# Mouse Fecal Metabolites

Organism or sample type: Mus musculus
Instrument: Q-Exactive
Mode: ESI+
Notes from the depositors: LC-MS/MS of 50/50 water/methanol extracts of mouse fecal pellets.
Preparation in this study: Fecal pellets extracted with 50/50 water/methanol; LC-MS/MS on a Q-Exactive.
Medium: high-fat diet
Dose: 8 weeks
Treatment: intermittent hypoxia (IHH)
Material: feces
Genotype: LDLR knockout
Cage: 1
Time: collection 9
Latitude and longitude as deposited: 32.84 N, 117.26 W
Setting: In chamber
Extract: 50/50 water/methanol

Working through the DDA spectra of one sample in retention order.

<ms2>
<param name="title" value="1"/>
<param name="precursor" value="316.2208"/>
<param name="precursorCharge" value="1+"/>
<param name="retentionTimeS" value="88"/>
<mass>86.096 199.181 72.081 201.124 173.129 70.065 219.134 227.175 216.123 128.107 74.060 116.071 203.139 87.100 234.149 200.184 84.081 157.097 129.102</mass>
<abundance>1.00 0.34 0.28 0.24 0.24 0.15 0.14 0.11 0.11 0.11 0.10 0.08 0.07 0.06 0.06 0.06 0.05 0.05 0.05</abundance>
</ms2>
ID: Likely formula C15H29N3O4 ([M+H]+, ion C15H30N3O4+). Estimated probability 0.97.
Peak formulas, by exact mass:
- 70.065: C4H8N+
- 72.081: C4H10N+
- 74.060: C3H8NO+
- 84.081: C5H10N+
- 86.096: C5H12N+
- 116.071: C5H10NO2+
- 128.107: C7H14NO+ (C8H16N2O3 lost)
- 129.102: C6H13N2O+ (C9H17NO3 lost)
- 157.097: C7H13N2O2+ (C8H17NO2 lost)
- 173.129: C8H17N2O2+ (C7H13NO2 lost)
- 199.181: C11H23N2O+ (C4H7NO3 lost)
- 201.124: C9H17N2O3+ (C6H13NO lost)
- 203.139: C9H19N2O3+ (C6H11NO lost)
- 216.123: C10H18NO4+ (C5H12N2 lost)
- 219.134: C9H19N2O4+ (C6H11N lost)
- 227.175: C12H23N2O2+ (C3H7NO2 lost)
- 234.149: C14H20NO2+ (CH10N2O2 lost)

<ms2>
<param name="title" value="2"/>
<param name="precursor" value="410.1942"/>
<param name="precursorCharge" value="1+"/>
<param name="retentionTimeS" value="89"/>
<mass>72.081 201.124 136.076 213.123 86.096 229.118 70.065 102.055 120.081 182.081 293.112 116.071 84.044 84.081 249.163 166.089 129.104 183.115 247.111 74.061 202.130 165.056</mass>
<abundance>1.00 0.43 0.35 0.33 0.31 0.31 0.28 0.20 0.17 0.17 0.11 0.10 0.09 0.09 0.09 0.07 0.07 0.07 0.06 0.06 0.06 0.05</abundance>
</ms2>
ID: Likely formula C19H27N3O7 ([M+H]+, ion C19H28N3O7+). Likely class: Polypeptides. Estimated probability 1.00.
Structure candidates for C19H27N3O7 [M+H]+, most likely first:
- Val-Glu-Tyr, CC(C)C(N)C(=O)NC(CCC(=O)O)C(=O)NC(Cc1ccc(O)cc1)C(=O)O (48%)
- Glu-Val-Tyr, CC(C)C(NC(=O)C(N)CCC(=O)O)C(=O)NC(Cc1ccc(O)cc1)C(=O)O (8%)
- none of these (44%)
Peak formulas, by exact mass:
- 70.065: C4H8N+
- 72.081: C4H10N+
- 74.061: C3H8NO+
- 84.044: C4H6NO+
- 84.081: C5H10N+
- 86.096: C5H12N+
- 102.055: C4H8NO2+
- 116.071: C5H10NO2+
- 120.081: C8H10N+
- 136.076: C8H10NO+
- 182.081: C9H12NO3+
- 201.124: C9H17N2O3+
- 213.123: C10H17N2O3+ (C9H11NO4 lost)
- 229.118: C10H17N2O4+ (C9H11NO3 lost)
- 247.111: C18H15O+ (CH13N3O6 lost)
- 293.112: C14H17N2O5+ (C5H11NO2 lost)

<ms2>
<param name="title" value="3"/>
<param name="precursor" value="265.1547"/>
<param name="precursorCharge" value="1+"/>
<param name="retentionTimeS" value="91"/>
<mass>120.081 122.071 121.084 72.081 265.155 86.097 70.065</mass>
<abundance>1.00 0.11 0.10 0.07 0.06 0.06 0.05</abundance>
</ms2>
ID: Level 2: Phenylalanylvaline | C14H20N2O3 | [M+H]+ | CC(C)C(NC(=O)C(N)Cc1ccccc1)C(=O)O. (Organic acids and derivatives > Carboxylic acids and derivatives).
Peak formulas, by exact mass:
- 70.065: C4H8N+ (C10H13NO3 lost)
- 72.081: C4H10N+ valine immonium
- 86.097: C5H12N+ (C9H9NO3 lost)
- 120.081: C8H10N+ phenylalanine immonium
- 265.155: precursor

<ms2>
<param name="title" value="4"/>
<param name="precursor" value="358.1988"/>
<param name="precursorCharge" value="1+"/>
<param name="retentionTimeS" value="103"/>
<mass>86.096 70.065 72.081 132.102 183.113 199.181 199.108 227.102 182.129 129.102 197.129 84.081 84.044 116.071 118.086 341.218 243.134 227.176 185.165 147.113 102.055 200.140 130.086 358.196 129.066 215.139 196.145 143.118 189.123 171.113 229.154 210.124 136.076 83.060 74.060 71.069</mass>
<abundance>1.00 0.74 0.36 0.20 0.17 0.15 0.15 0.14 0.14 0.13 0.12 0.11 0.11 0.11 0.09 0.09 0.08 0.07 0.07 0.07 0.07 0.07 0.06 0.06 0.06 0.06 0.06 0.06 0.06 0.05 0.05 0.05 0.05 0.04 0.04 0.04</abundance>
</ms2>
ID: Likely formula C16H27N3O6 ([M+H]+, ion C16H28N3O6+). Likely class: Carboxylic acids and derivatives. Estimated probability 0.99.
Peak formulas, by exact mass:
- 70.065: C4H8N+
- 72.081: C4H10N+
- 74.060: C3H8NO+
- 83.060: C4H7N2+
- 84.044: C4H6NO+
- 84.081: C5H10N+
- 86.096: C5H12N+
- 102.055: C4H8NO2+
- 116.071: C5H10NO2+
- 118.086: C5H12NO2+
- 129.066: C5H9N2O2+
- 129.102: C6H13N2O+
- 130.086: C6H12NO2+
- 132.102: C6H14NO2+
- 136.076: C8H10NO+
- 143.118: C7H15N2O+
- 147.113: C6H15N2O2+
- 171.113: C8H15N2O2+ (C8H13NO4 lost)
- 182.129: C9H16N3O+ (C7H12O5 lost)
- 183.113: C9H15N2O2+ (C7H13NO4 lost)
- 185.165: C10H21N2O+ (C6H7NO5 lost)
- 189.123: C8H17N2O3+ (C8H11NO3 lost)
- 196.145: C10H18N3O+ (C6H10O5 lost)
- 197.129: C10H17N2O2+ (C6H11NO4 lost)
- 199.108: C9H15N2O3+ (C7H13NO3 lost)
- 199.181: C11H23N2O+ (C5H5NO5 lost)
- 200.140: C9H18N3O2+ (C7H10O4 lost)
- 210.124: C10H16N3O2+ (C6H12O4 lost)
- 215.139: C10H19N2O3+ (C6H9NO3 lost)
- 227.102: C10H15N2O4+ (C6H13NO2 lost)
- 227.176: C12H23N2O2+ (C4H5NO4 lost)
- 229.154: C11H21N2O3+ (C5H7NO3 lost)
- 243.134: C11H19N2O4+ (C5H9NO2 lost)
- 358.196: precursor

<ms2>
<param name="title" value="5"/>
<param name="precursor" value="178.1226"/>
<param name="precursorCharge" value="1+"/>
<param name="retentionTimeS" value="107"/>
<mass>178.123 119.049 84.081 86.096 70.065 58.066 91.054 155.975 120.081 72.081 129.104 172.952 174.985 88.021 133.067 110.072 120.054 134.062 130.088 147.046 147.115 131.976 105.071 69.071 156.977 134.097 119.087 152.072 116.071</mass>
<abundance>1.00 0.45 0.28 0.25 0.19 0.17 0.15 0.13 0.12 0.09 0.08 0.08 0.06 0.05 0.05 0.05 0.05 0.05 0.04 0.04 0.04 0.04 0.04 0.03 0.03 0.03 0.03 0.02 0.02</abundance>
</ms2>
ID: Composition C11H16NO+; not identified further. Estimated probability 0.99.
Structure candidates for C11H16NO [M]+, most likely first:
- (2-formylphenyl)methyl-trimethylazanium, C[N+](C)(C)Cc1ccccc1C=O (28%)
- (3-formylphenyl)methyl-trimethylazanium, C[N+](C)(C)Cc1cccc(C=O)c1 (22%)
- trimethyl(phenacyl)azanium, C[N+](C)(C)CC(=O)c1ccccc1 (10%)
- none of these (40%)
Peak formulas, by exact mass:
- 58.066: C3H8N+ (C8H8O lost)
- 69.071: C5H9+ (C6H7NO lost)
- 70.065: C4H8N+ (C7H8O lost)
- 72.081: C4H10N+ (C7H6O lost)
- 84.081: C5H10N+ (C6H6O lost)
- 86.096: C5H12N+ (C6H4O lost)
- 91.054: C7H7+ (C4H9NO lost)
- 119.049: C8H7O+ (C3H9N lost)
- 120.081: C8H10N+ (C3H6O lost)
- 134.097: C9H12N+ (C2H4O lost)
- 178.123: precursor

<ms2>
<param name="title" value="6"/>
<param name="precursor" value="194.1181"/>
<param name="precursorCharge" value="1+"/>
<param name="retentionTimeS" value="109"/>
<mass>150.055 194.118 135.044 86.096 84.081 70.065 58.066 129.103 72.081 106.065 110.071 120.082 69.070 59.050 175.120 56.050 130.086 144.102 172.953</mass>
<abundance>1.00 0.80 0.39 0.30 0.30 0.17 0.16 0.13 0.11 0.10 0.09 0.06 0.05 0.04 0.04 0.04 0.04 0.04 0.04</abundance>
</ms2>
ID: Composition C11H16NO2+; not identified further. Estimated probability 0.99.
Peak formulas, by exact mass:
- 56.050: C3H6N+ (C8H10O2 lost)
- 58.066: C3H8N+ (C8H8O2 lost)
- 59.050: C3H7O+ (C8H9NO lost)
- 69.070: C5H9+ (C6H7NO2 lost)
- 70.065: C4H8N+ (C7H8O2 lost)
- 72.081: C4H10N+ (C7H6O2 lost)
- 84.081: C5H10N+ (C6H6O2 lost)
- 86.096: C5H12N+ (C6H4O2 lost)
- 106.065: C7H8N+ (C4H8O2 lost)
- 130.086: C6H12NO2+ (C5H4 lost)
- 135.044: C8H7O2+ (C3H9N lost)
- 144.102: C7H14NO2+ (C4H2 lost)
- 150.055: C8H8NO2+ (C3H8 lost)
- 194.118: precursor

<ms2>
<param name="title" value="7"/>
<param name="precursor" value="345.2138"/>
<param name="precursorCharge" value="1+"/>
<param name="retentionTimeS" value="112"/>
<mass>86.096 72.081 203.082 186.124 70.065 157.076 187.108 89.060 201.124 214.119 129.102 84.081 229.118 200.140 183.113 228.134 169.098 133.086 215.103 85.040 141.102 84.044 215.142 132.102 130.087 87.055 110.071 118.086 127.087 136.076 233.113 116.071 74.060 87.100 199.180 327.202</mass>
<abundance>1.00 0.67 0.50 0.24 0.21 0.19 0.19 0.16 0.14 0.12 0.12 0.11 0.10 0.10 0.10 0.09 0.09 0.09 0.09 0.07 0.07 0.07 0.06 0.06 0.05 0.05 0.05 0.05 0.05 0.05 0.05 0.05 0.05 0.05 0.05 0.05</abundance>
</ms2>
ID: Likely formula C15H28N4O5 ([M+H]+, ion C15H29N4O5+). Estimated probability 0.98.
Structure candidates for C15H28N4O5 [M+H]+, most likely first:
- Leu-Asn-Val, CC(C)CC(N)C(=O)NC(CC(N)=O)C(=O)NC(C(=O)O)C(C)C (11%)
- Ile-Asn-Val, CCC(C)C(N)C(=O)NC(CC(N)=O)C(=O)NC(C(=O)O)C(C)C (10%)
- none of these (79%)
Peak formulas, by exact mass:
- 70.065: C4H8N+
- 72.081: C4H10N+
- 74.060: C3H8NO+
- 84.044: C4H6NO+
- 84.081: C5H10N+
- 85.040: C3H5N2O+
- 86.096: C5H12N+
- 87.055: C3H7N2O+
- 89.060: C4H9O2+
- 110.071: C5H8N3+
- 116.071: C5H10NO2+
- 118.086: C5H12NO2+
- 127.087: C6H11N2O+
- 129.102: C6H13N2O+
- 130.087: C6H12NO2+
- 132.102: C6H14NO2+
- 133.086: C6H13O3+
- 136.076: C8H10NO+
- 141.102: C7H13N2O+
- 157.076: C10H9N2+ (C5H20N2O5 lost)
- 169.098: C8H13N2O2+ (C7H16N2O3 lost)
- 183.113: C9H15N2O2+ (C6H14N2O3 lost)
- 186.124: C8H16N3O2+ (C7H13NO3 lost)
- 187.108: C8H15N2O3+ (C7H14N2O2 lost)
- 199.180: C11H23N2O+ (C4H6N2O4 lost)
- 200.140: C9H18N3O2+ (C6H11NO3 lost)
- 201.124: C9H17N2O3+ (C6H12N2O2 lost)
- 214.119: C9H16N3O3+ (C6H13NO2 lost)
- 215.103: C9H15N2O4+ (C6H14N2O lost)
- 228.134: C10H18N3O3+ (C5H11NO2 lost)
- 229.118: C10H17N2O4+ (C5H12N2O lost)
- 233.113: C9H17N2O5+ (C6H12N2 lost)
- 327.202: C15H27N4O4+ (H2O lost)

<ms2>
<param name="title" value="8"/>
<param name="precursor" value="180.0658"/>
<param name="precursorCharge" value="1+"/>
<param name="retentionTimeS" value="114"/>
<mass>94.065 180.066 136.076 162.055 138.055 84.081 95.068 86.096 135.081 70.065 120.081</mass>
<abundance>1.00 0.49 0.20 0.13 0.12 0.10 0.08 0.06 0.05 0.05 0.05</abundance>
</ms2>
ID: [M+H]+ of C9H9NO3: 4-Acetamidobenzoic acid, CC(=O)Nc1ccc(C(=O)O)cc1. Likely class: Benzene and substituted derivatives. Estimated probability 0.98.
Structure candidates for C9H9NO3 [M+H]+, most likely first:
- 4-Acetamidobenzoic acid, CC(=O)Nc1ccc(C(=O)O)cc1 (98%)
- none of these (2%)
Peak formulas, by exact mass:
- 94.065: C6H8N+ (C3H2O3 lost)
- 136.076: C8H10NO+ (CO2 lost)
- 138.055: C7H8NO2+ (C2H2O lost)
- 162.055: C9H8NO2+ (H2O lost)
- 180.066: precursor

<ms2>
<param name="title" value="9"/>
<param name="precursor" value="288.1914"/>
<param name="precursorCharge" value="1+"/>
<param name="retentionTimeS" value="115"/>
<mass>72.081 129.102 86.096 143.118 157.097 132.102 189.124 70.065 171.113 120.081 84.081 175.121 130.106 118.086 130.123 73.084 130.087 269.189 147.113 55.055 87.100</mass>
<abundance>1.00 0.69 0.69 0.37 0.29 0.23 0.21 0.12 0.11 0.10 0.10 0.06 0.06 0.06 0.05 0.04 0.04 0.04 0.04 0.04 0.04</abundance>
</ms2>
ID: Likely formula C13H25N3O4 ([M+H]+, ion C13H26N3O4+). Likely class: Polypeptides. Estimated probability 0.97.
Structure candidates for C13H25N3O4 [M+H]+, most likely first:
- Val-Gly-Ile, CCC(C)C(NC(=O)CNC(=O)C(N)C(C)C)C(=O)O (36%)
- Val-Gly-Leu, CC(C)CC(NC(=O)CNC(=O)C(N)C(C)C)C(=O)O (9%)
- none of these (55%)
Peak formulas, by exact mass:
- 55.055: C4H7+
- 70.065: C4H8N+
- 72.081: C4H10N+
- 84.081: C5H10N+
- 86.096: C5H12N+
- 118.086: C5H12NO2+ (C8H14N2O2 lost)
- 120.081: C8H10N+ (C5H16N2O4 lost)
- 129.102: C6H13N2O+ (C7H13NO3 lost)
- 130.087: C6H12NO2+ (C7H14N2O2 lost)
- 130.123: C7H16NO+ (C6H10N2O3 lost)
- 132.102: C6H14NO2+ (C7H12N2O2 lost)
- 143.118: C7H15N2O+ (C6H11NO3 lost)
- 147.113: C6H15N2O2+ (C7H11NO2 lost)
- 157.097: C7H13N2O2+ (C6H13NO2 lost)
- 171.113: C8H15N2O2+ (C5H11NO2 lost)
- 189.124: C8H17N2O3+ (C5H9NO lost)

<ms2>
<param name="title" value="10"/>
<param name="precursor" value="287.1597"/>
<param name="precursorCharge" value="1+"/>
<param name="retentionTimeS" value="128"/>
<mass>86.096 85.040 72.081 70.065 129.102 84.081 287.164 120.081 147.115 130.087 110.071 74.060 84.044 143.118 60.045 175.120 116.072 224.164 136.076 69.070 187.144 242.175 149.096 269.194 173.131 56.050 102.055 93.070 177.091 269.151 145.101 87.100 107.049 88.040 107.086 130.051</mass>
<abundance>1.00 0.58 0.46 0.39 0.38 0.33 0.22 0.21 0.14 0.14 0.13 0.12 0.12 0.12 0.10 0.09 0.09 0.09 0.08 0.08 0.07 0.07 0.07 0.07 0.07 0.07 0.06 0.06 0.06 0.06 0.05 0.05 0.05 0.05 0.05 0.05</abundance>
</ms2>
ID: Composition C13H23N2O5+; not identified further. Estimated probability 0.99.
Peak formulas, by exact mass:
- 56.050: C3H6N+
- 60.045: C2H6NO+
- 69.070: C5H9+
- 70.065: C4H8N+
- 72.081: C4H10N+
- 74.060: C3H8NO+
- 84.044: C4H6NO+
- 84.081: C5H10N+
- 85.040: C3H5N2O+
- 86.096: C5H12N+
- 88.040: C3H6NO2+ (C10H17NO3 lost)
- 93.070: C7H9+ (C6H14N2O5 lost)
- 102.055: C4H8NO2+ (C9H15NO3 lost)
- 107.049: C7H7O+ (C6H16N2O4 lost)
- 107.086: C8H11+ (C5H12N2O5 lost)
- 120.081: C8H10N+ (C5H13NO5 lost)
- 129.102: C6H13N2O+ (C7H10O4 lost)
- 130.087: C6H12NO2+ (C7H11NO3 lost)
- 136.076: C8H10NO+ (C5H13NO4 lost)
- 143.118: C7H15N2O+ (C6H8O4 lost)
- 145.101: C11H13+ (C2H10N2O5 lost)
- 149.096: C10H13O+ (C3H10N2O4 lost)
- 177.091: C11H13O2+ (C2H10N2O3 lost)
- 187.144: C9H19N2O2+ (C4H4O3 lost)
- 269.151: C13H21N2O4+ (H2O lost)

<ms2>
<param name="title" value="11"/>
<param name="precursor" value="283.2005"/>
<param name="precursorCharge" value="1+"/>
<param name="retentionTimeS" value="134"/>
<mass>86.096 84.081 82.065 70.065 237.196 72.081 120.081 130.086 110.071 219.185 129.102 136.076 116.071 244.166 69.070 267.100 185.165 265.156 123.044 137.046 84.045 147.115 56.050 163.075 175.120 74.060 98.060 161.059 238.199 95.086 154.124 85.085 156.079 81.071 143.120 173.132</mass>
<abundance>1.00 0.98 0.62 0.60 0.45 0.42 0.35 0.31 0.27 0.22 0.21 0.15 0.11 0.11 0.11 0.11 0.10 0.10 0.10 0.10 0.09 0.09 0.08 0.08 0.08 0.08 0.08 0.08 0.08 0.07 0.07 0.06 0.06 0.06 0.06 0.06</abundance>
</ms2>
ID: Composition C15H27N2O3+; not identified further. Estimated probability 0.99.
Peak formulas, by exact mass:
- 56.050: C3H6N+
- 69.070: C5H9+
- 70.065: C4H8N+
- 72.081: C4H10N+
- 74.060: C3H8NO+
- 81.071: C6H9+
- 82.065: C5H8N+
- 84.045: C4H6NO+ (C11H21NO2 lost)
- 84.081: C5H10N+ (C10H17NO3 lost)
- 86.096: C5H12N+ (C10H15NO3 lost)
- 95.086: C7H11+ (C8H16N2O3 lost)
- 98.060: C5H8NO+ (C10H19NO2 lost)
- 116.071: C5H10NO2+ (C10H17NO lost)
- 120.081: C8H10N+ (C7H17NO3 lost)
- 123.044: C7H7O2+ (C8H20N2O lost)
- 129.102: C6H13N2O+ (C9H14O2 lost)
- 130.086: C6H12NO2+ (C9H15NO lost)
- 136.076: C8H10NO+ (C7H17NO2 lost)
- 173.132: C13H17+ (C2H10N2O3 lost)
- 185.165: C10H21N2O+ (C5H6O2 lost)
- 219.185: C14H23N2+ (CH2O2 + H2O lost)
- 237.196: C14H25N2O+ (CH2O2 lost)

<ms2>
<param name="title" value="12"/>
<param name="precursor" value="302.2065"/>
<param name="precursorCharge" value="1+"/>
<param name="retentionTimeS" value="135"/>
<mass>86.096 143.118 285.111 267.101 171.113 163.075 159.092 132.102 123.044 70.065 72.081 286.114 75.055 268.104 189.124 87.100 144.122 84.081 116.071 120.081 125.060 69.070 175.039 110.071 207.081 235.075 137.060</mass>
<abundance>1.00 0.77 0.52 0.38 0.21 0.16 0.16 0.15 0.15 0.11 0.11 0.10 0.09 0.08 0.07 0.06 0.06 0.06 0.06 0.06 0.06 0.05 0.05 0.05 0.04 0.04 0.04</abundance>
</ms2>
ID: Likely formula C14H27N3O4 ([M+H]+, ion C14H28N3O4+). Estimated probability 0.91.
Structure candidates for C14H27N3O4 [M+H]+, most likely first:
- Gly-Ile-Ile, CCC(C)C(NC(=O)C(NC(=O)CN)C(C)CC)C(=O)O (14%)
- none of these (86%)
Peak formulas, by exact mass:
- 69.070: C5H9+
- 70.065: C4H8N+
- 72.081: C4H10N+
- 75.055: C2H7N2O+
- 84.081: C5H10N+
- 86.096: C5H12N+
- 110.071: C5H8N3+ (C9H20O4 lost)
- 116.071: C5H10NO2+ (C9H18N2O2 lost)
- 120.081: C8H10N+ (C6H18N2O4 lost)
- 123.044: C7H7O2+ (C7H21N3O2 lost)
- 125.060: C7H9O2+ (C7H19N3O2 lost)
- 132.102: C6H14NO2+ (C8H14N2O2 lost)
- 137.060: C8H9O2+ (C6H19N3O2 lost)
- 143.118: C7H15N2O+ (C7H13NO3 lost)
- 159.092: C10H11N2+ (C4H17NO4 lost)
- 163.075: C10H11O2+ (C4H17N3O2 lost)
- 171.113: C8H15N2O2+ (C6H13NO2 lost)
- 189.124: C8H17N2O3+ (C6H11NO lost)
